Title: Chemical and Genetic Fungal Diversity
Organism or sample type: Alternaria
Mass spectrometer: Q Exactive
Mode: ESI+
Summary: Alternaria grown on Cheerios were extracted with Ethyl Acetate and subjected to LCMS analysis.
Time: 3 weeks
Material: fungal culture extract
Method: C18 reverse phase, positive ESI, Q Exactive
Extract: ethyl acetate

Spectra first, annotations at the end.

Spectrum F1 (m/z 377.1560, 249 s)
strong, >33%: 359.146 [C18H24NaO6+ loss of H2O] | medium, 8-33%: 360.149 / 377.154 [precursor] | weak, <8%: 145.101 / 187.148 / 342.042 / 360.054
Spectrum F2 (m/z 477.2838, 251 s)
strong, >33%: 273.075 / 332.054 / 347.043 / 423.252 [C27H35O4+ loss of 3 H2O] / 441.262 [C27H37O5+ loss of 2 H2O] / 459.273 [C27H39O6+ loss of H2O] / 477.283 [precursor] | medium, 8-33%: 85.065 [C5H9O+] / 113.059 [C6H9O2+] / 123.080 [C8H11O+] / 255.065 [C15H11O4+] / 274.078 / 299.163 [C19H23O3+ loss of C8H18O4] / 309.184 / 311.200 [C21H27O2+ loss of C6H14O5] / 323.049 / 327.195 [C21H27O3+ loss of C6H14O4] / 329.032 / 335.200 / 348.046 / 365.053 / 405.241 [C27H33O3+ loss of H8O4] / 442.266 / 459.199 | weak, <8%: 67.054 [C5H7+] / 95.049 [C6H7O+] / 95.085 [C7H11+] / 227.070 [C14H11O3+] / 243.137 [C16H19O2+] / 245.081 [C14H13O4+] / 281.153 / 370.059 / 373.199 [C22H29O5+ loss of C5H12O2] / 387.232 [C27H31O2+ loss of H10O5] / 424.255 / 460.276
Spectrum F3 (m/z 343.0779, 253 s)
strong, >33%: 265.047 [C14H10NaO4+ loss of C2H6O3] / 283.057 [C14H12NaO5+ loss of C2H4O2] / 299.088 [C15H16NaO5+ loss of CO2] / 343.078 [precursor] | medium, 8-33%: 257.080 [C15H13O4+ loss of CH3NaO3] / 285.075 [C16H13O5+ loss of H3NaO2] / 300.091 / 325.067 [C16H14NaO6+ loss of H2O] | weak, <8%: 107.085 [C8H11+] / 147.117 / 163.036 / 165.127 / 168.102 / 169.105 / 187.148 / 188.068 / 196.094 / 203.104 / 211.132 / 239.067 [C13H12NaO3+ loss of C3H4O4] / 266.050 / 268.173 / 273.075 / 284.061 / 296.168 / 314.178 / 326.071

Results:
F1 (377.1560): Ion C18H26NaO7+, likely [M+Na]+ of C18H26O7; structure open.
F2 (477.2838): The ion is C27H41O7+.
Structure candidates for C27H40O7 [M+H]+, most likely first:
lucidenic acid C, CC(CCC(=O)O)C1CC(=O)C2(C)C3=C(C(=O)C(O)C12C)C1(C)CCC(O)C(C)(C)C1CC3O 21%
20-hydroxylucidenic acid N, CC(O)(CCC(=O)O)C1CC(=O)C2(C)C3=C(C(=O)CC12C)C1(C)CCC(O)C(C)(C)C1CC3O 7%
Fornicatin A, CC(CCC(=O)O)C1CCC2(C)C3=C(C(=O)CC12C)C(C)(CCC(=O)O)C1CC3OC1(C)CO 3%
something else 69%
F3 (343.0779): Ion C16H16NaO7+, likely [M+Na]+ of C16H16O7; structure open. (p = 0.92)
